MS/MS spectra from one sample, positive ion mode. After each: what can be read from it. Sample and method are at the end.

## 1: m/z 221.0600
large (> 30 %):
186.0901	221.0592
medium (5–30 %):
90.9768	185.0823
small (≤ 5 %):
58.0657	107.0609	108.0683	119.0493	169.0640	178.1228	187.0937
C10H10ClN4+; most likely C10H9ClN4 as [M+H]+. No structure assigned. (p = 0.92). Retention time: 0.8 min.
Peak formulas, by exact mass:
m/z 185.0823 C10H9N4+ (HCl lost)
m/z 186.0901 C10H10N4+•
m/z 221.0592 C10H10ClN4+ precursor
Structure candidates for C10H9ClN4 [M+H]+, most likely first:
4-N-(5-chloropyrimidin-2-yl)benzene-1,4-diamine, Nc1ccc(Nc2ncc(Cl)cn2)cc1: 27%
Nc1ccc(Nc2nccc(Cl)n2)cc1 (in silico): 12%
4-N-(6-chloropyridazin-3-yl)benzene-1,4-diamine, Nc1ccc(Nc2ccc(Cl)nn2)cc1: 3%
other: 58%

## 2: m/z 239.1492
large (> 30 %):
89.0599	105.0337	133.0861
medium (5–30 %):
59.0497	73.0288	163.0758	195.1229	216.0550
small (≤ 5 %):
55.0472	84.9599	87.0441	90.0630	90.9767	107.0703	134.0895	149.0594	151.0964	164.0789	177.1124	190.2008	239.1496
Composition C10H23O6+; not identified further. Likely class: Organooxygen compounds. May be an in-source fragment. (p = 1.00). Retention time: 1.1 min.
Peak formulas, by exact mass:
m/z 59.0497 C3H7O+
m/z 73.0288 C3H5O2+
m/z 89.0599 C4H9O2+
m/z 105.0337 C7H5O+
m/z 133.0861 C6H13O3+
m/z 177.1124 C8H17O4+ (C2H6O2 lost)
m/z 195.1229 C8H19O5+ (C2H4O lost)
m/z 239.1496 C10H23O6+ precursor

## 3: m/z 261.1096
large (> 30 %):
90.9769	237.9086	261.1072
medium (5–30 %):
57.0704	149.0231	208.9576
No confident match or formula. Retention time: 1.6 min.

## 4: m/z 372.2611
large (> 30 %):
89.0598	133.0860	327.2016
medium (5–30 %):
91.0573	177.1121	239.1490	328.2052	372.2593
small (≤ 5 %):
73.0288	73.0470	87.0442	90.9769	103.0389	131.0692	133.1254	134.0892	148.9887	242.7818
C16H38NO8+; most likely C16H34O8 as [M+NH4]+. No structure assigned. Likely class: Organooxygen compounds. (p = 0.93). Retention time: 1.7 min.
Peak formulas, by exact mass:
m/z 73.0288 C3H5O2+
m/z 87.0442 C4H7O2+
m/z 89.0598 C4H9O2+
m/z 103.0389 C4H7O3+
m/z 133.0860 C6H13O3+
m/z 177.1121 C8H17O4+
m/z 239.1490 C10H23O6+
m/z 327.2016 C14H31O8+ (C2H7N lost)
m/z 372.2593 C16H38NO8+ precursor
Structure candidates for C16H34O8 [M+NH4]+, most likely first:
CCOCCOCCOCCOCCOCCOCCOCCO: 20%
other: 80%

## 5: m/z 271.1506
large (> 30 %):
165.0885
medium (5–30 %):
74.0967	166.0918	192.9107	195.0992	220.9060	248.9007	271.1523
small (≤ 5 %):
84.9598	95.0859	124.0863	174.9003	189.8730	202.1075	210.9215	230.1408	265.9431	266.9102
No annotation. Retention time: 2.1 min.

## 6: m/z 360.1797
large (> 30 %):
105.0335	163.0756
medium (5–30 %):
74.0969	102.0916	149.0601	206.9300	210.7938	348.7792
Composition C20H26NO5+; not identified further. Likely class: Benzene and substituted derivatives. (p = 1.00). Retention time: 2.2 min.
Peak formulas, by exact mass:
m/z 105.0335 C7H5O+
m/z 149.0601 C9H9O2+
m/z 163.0756 C10H11O2+

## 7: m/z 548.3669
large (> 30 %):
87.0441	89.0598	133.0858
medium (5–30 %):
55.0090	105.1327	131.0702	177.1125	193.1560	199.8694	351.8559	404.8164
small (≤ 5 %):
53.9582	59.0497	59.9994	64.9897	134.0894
C24H54NO12+; most likely C24H50O12 as [M+NH4]+. No structure assigned. Likely class: Organooxygen compounds. (p = 0.91). Retention time: 2.3 min.
Peak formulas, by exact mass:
m/z 59.0497 C3H7O+
m/z 87.0441 C4H7O2+
m/z 89.0598 C4H9O2+
m/z 131.0702 C6H11O3+
m/z 133.0858 C6H13O3+
m/z 177.1125 C8H17O4+
Structure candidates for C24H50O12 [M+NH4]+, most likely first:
CCOCCOCCOCCOCCOCCOCCOCCOCCOCCOCCOCCO (in silico): 13%
other: 87%

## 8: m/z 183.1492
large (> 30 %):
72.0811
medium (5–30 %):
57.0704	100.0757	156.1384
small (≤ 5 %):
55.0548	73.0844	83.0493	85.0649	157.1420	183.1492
Composition C10H19N2O+; not identified further. (p = 1.00). Retention time: 2.5 min.
Peak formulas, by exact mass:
m/z 57.0704 C4H9+
m/z 72.0811 C4H10N+
m/z 100.0757 C5H10NO+ (C5H9N lost)
m/z 156.1384 C9H18NO+ (HCN lost)
m/z 183.1492 C10H19N2O+ precursor

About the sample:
Acquired on: Q Exactive
Run type: blank
Method: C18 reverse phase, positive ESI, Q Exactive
